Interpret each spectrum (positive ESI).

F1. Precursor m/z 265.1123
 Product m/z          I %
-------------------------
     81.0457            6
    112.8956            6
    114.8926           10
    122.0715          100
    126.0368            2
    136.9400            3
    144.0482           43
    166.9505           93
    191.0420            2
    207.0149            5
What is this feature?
Ion formula C12H17N4OS+; adduct and structure open. Class: Diazines. It comes off at 0.4 min.
Fragment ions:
144.0482: C6H10NOS+
122.0715: C6H8N3+
81.0457: C4H5N2+

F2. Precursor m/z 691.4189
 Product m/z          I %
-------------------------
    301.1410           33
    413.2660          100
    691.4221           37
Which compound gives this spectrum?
Ion formula C40H60NaO8+; adduct and structure open. It comes off at 3.4 min.
Fragment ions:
691.4221: C40H60NaO8+ precursor
413.2660: C24H38NaO4+
301.1410: C16H22NaO4+

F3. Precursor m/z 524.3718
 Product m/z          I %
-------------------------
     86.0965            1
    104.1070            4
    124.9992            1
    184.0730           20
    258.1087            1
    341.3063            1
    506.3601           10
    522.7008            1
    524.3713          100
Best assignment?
Fragments are those of a lysophosphatidylcholine. Mass fits LPC 18:0, C26H54NO7P, as [M+H]+. It comes off at 2.4 min.
Fragment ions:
524.3713: C26H55NO7P+ precursor
506.3601: C26H53NO6P+ loss of H2O
341.3063: C21H41O3+
184.0730: C5H15NO4P+
104.1070: C5H14NO+

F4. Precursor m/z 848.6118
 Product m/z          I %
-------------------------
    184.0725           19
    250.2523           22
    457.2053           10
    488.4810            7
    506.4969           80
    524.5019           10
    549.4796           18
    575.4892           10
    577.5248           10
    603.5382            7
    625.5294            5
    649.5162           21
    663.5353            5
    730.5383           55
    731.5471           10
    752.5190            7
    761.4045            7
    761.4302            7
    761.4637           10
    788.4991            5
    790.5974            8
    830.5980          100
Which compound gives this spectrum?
Lipid Hex2Cer 33:1;O2 (C45H85NO13, [M+H]+); chains and positions are not fixed. It comes off at 5.6 min.
Fragment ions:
830.5980: C45H84NO12+ loss of H2O
752.5190: C38H74NO13+ loss of C7H12
731.5471: C44H75O8+
730.5383: C44H74O8+•
575.4892: C33H67O7+
524.5019: C33H66NO3+
488.4810: C33H62NO+
457.2053: C22H33O10+
250.2523: C17H32N+
184.0725: C9H12O4+•

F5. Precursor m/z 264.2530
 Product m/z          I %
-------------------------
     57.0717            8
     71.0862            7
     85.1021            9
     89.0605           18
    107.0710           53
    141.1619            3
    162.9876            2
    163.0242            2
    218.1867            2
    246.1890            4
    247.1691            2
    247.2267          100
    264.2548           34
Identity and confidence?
C14H34NO3+; most likely C14H30O3 as [M+NH4]+. No structure assigned. It comes off at 1.3 min.
Fragment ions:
264.2548: C14H34NO3+ precursor
247.2267: C14H31O3+ loss of NH3
107.0710: C4H11O3+
85.1021: C6H13+
71.0862: C5H11+
Structure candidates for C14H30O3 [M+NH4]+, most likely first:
2-(2-decoxyethoxy)ethanol, CCCCCCCCCCOCCOCCO (42%)
2-[2-(8-methylnonoxy)ethoxy]ethanol, CC(C)CCCCCCCOCCOCCO (5%)
2-[2-(3-methylnonoxy)ethoxy]ethanol, CCCCCCC(C)CCOCCOCCO (4%)
2-[2-(7-methylnonoxy)ethoxy]ethanol, CCC(C)CCCCCCOCCOCCO (3%)
other (46%)

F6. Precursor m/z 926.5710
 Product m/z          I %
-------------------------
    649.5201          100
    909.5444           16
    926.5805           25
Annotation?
C49H85NO13P+; most likely C49H81O13P as [M+NH4]+. No structure assigned. Class: Glycerophospholipids. It comes off at 5.4 min.
Fragment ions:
926.5805: C49H85NO13P+ precursor
909.5444: C49H82O13P+ loss of NH3

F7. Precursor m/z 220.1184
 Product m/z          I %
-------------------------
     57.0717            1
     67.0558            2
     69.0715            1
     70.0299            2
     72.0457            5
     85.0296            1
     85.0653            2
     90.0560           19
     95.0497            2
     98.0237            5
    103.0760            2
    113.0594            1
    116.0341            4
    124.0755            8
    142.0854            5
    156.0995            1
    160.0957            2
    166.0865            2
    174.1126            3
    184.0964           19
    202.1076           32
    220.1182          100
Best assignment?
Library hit: pantothenic acid; C9H17NO5; [M+H]+; CC(C)(CO)C(O)C(=O)NCCC(=O)O. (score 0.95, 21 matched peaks). It comes off at 0.3 min.
Fragment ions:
220.1182: C9H18NO5+ precursor
202.1076: C9H16NO4+ loss of H2O
184.0964: C9H14NO3+ loss of 2 H2O
174.1126: C8H16NO3+ loss of CH2O2
142.0854: C7H12NO2+ loss of C2H6O3
124.0755: C7H10NO+ loss of C2H8O4
116.0341: C4H6NO3+ from *C(=O)NCCC(=O)O
113.0594: C6H9O2+
103.0760: C5H11O2+ from *C(O)C(C)(C)CO
98.0237: C4H4NO2+
95.0497: C6H7O+
85.0653: C5H9O+

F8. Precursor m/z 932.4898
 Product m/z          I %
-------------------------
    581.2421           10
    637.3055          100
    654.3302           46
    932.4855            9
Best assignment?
Unknown. It comes off at 2.6 min.

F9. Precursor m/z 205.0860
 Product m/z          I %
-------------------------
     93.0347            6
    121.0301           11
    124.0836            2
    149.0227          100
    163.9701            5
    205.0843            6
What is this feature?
Ion formula C12H13O3+; adduct and structure open. Class: Benzene and substituted derivatives. It comes off at 3.2 min.
Fragment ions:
205.0843: C12H13O3+ precursor
149.0227: C8H5O3+ loss of C4H8

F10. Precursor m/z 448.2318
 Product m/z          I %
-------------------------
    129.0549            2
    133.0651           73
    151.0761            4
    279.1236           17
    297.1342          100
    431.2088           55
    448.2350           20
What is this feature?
C24H34NO7+; most likely C24H30O7 as [M+NH4]+. No structure assigned. It comes off at 0.6 min.
Fragment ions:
448.2350: C24H34NO7+ precursor
297.1342: C15H21O6+
279.1236: C15H19O5+
151.0761: C9H11O2+
133.0651: C9H9O+

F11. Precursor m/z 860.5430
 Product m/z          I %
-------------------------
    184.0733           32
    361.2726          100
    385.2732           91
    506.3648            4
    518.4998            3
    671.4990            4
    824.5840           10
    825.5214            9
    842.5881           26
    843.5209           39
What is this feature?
Ion formula C48H79NO10P+; adduct and structure open. Class: Glycerophospholipids. It comes off at 4.8 min.
Fragment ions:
843.5209: C48H76O10P+ loss of NH3
506.3648: C33H48NO3+
361.2726: C23H37O3+
184.0733: C5H15NO4P+

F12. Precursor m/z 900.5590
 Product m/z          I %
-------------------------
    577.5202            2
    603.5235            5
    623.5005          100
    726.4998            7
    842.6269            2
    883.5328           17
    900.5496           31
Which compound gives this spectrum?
[M+NH4]+ of PI 38:6, C47H79O13P (rule-based lipid annotation). It comes off at 5.3 min.
Fragment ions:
900.5496: C47H83NO13P+ precursor
883.5328: C47H80O13P+ loss of NH3

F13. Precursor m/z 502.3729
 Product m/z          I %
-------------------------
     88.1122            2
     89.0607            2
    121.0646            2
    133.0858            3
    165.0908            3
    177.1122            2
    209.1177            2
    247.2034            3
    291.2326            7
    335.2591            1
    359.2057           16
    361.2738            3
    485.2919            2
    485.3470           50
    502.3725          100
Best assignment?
C27H52NO7+; most likely C27H48O7 as [M+NH4]+. No structure assigned. It comes off at 1.5 min.
Fragment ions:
502.3725: C27H52NO7+ precursor
485.3470: C27H49O7+ loss of NH3
359.2057: C18H31O7+
165.0908: C10H13O2+
Structure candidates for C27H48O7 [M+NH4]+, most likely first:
CCCCCCC(C)(C)c1ccc(OCCOCCOCCOCCOCCOCCO)cc1 (13%)
CCCCCCCCCc1ccc(OCCOCCOCCOCCOCCOCCO)cc1 (12%)
other (75%)

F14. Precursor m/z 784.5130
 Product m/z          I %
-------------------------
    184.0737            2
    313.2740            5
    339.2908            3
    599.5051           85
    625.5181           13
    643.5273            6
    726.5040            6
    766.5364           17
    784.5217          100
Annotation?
phosphatidylserine; PS 36:4; C42H74NO10P; [M+H]+. It comes off at 5.3 min.
Fragment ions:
726.5040: C40H73NO8P+ loss of C2H2O2
643.5273: C41H71O5+
625.5181: C41H69O4+
599.5051: C39H67O4+
313.2740: C19H37O3+

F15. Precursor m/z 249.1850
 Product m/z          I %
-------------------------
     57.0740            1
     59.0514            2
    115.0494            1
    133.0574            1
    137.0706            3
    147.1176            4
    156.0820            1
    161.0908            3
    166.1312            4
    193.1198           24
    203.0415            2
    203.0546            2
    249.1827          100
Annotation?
Unassigned. It comes off at 1.1 min.

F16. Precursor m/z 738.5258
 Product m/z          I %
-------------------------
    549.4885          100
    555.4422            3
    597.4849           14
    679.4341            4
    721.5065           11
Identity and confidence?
Fragments are those of a phosphatidylglycerol (or its isomer BMP). Mass fits PG 32:1, C38H73O10P, as [M+NH4]+. It comes off at 5.4 min.
Fragment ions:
597.4849: C32H70O7P+
549.4885: C35H65O4+

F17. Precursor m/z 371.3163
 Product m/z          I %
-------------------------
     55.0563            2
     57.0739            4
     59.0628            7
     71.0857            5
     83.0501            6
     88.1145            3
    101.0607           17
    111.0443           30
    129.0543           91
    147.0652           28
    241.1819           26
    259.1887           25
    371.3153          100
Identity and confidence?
Level 2: Di(2-ethylhexyl) adipate | C22H42O4 | [M+H]+ | CCCCC(CC)COC(=O)CCCCC(=O)OCC(CC)CCCC. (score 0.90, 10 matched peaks). It comes off at 3.4 min.
Fragment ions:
371.3153: C22H43O4+ precursor
147.0652: C6H11O4+
129.0543: C6H9O3+
111.0443: C6H7O2+
101.0607: C5H9O2+
83.0501: C5H7O+
71.0857: C5H11+

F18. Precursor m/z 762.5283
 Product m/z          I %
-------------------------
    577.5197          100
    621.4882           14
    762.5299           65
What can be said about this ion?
C40H77NO10P+; most likely C40H76NO10P as [M+H]+. No structure assigned. Class: Glycerophospholipids. It comes off at 5.9 min.
Fragment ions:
762.5299: C40H77NO10P+ precursor
577.5197: C37H69O4+

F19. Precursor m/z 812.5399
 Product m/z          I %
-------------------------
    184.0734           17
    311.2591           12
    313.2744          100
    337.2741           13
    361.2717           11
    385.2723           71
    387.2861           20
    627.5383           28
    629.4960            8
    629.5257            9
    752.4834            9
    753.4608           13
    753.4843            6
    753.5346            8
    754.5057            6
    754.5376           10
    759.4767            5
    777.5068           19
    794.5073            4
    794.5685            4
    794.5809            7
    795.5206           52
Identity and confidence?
Ion formula C44H79NO10P+; adduct and structure open. Class: Glycerophospholipids. It comes off at 5.1 min.
Fragment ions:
795.5206: C44H76O10P+ loss of NH3
777.5068: C44H74O9P+ loss of H2O + NH3
754.5376: C42H77NO8P+ loss of C2H2O2
754.5057: C41H73NO9P+ loss of C3H6O
752.4834: C41H71NO9P+ loss of C3H8O
629.5257: C37H74O5P+
337.2741: C21H37O3+
313.2744: C19H37O3+
311.2591: C19H35O3+
184.0734: C5H15NO4P+

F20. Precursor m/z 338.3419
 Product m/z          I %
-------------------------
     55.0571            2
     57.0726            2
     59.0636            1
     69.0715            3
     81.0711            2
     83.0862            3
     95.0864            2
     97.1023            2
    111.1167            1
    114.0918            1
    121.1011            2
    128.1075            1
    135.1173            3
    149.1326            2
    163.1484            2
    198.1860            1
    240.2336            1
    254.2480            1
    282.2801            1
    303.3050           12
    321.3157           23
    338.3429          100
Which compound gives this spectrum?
Ion formula C22H44NO+; adduct and structure open. Class: Fatty Acyls. It comes off at 4.5 min.
Fragment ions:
338.3429: C22H44NO+ precursor
321.3157: C22H41O+ loss of NH3
303.3050: C22H39+ loss of H2O + NH3
282.2801: C18H36NO+ loss of C4H8
254.2480: C16H32NO+ loss of C6H12
198.1860: C12H24NO+
163.1484: C12H19+
149.1326: C11H17+
135.1173: C10H15+
128.1075: C7H14NO+
121.1011: C9H13+
114.0918: C6H12NO+
111.1167: C8H15+
95.0864: C7H11+
83.0862: C6H11+

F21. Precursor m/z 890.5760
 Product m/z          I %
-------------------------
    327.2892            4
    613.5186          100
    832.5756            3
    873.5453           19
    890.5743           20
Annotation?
PI 37:4, C46H81O13P, [M+NH4]+; phosphatidylinositol by its class-specific fragments. It comes off at 5.7 min.
Fragment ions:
890.5743: C46H85NO13P+ precursor
873.5453: C46H82O13P+ loss of NH3
613.5186: C40H69O4+
327.2892: C20H39O3+

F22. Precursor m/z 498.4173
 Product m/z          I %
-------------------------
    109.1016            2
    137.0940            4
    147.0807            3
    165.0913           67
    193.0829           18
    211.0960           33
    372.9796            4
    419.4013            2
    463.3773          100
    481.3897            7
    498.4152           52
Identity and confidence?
C29H56NO5+; most likely C29H52O5 as [M+NH4]+. No structure assigned. It comes off at 5.5 min.
Fragment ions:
498.4152: C29H56NO5+ precursor
481.3897: C29H53O5+ loss of NH3
463.3773: C29H51O4+ loss of H2O + NH3
211.0960: C11H15O4+
165.0913: C10H13O2+

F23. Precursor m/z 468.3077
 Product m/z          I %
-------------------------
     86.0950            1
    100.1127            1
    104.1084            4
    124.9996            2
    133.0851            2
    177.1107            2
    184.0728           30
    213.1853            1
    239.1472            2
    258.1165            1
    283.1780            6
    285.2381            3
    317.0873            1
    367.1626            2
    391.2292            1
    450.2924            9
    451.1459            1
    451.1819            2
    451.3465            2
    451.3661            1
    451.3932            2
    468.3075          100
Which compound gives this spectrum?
LPC 14:0, C22H46NO7P, [M+H]+; lysophosphatidylcholine by its class-specific fragments. It comes off at 1.0 min.
Fragment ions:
468.3075: C22H47NO7P+ precursor
184.0728: C5H15NO4P+
133.0851: C6H13O3+
124.9996: C2H6O4P+
100.1127: C6H14N+

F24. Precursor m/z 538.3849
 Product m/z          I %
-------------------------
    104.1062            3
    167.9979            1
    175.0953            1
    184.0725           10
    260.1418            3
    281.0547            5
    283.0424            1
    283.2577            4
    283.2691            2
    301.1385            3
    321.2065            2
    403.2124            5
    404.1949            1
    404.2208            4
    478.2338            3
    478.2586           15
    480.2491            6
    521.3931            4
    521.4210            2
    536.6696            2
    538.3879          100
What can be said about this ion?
Level 3: LPC 19:0 | C27H56NO7P | [M+H]+. It comes off at 2.9 min.
Fragment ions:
538.3879: C27H57NO7P+ precursor
260.1418: C12H23NO3P+
184.0725: C5H15NO4P+
104.1062: C5H14NO+

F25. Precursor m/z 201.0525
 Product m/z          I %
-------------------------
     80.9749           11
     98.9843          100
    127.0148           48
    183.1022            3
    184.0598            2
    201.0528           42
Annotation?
C5H14O6P+; most likely C5H13O6P as [M+H]+. No structure assigned. It comes off at 0.3 min.
Fragment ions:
201.0528: C5H14O6P+ precursor
127.0148: C2H8O4P+ loss of C3H6O2
98.9843: H4O4P+
Structure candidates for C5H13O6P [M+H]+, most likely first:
2,3-dihydroxypropyl ethyl hydrogen phosphate, CCOP(=O)(O)OCC(O)CO (39%)
1,3-dihydroxypropan-2-yl ethyl hydrogen phosphate, CCOP(=O)(O)OC(CO)CO (19%)
other (42%)

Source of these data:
Method: positive mode QTOF lipidomics
Run type: pooled QC
Data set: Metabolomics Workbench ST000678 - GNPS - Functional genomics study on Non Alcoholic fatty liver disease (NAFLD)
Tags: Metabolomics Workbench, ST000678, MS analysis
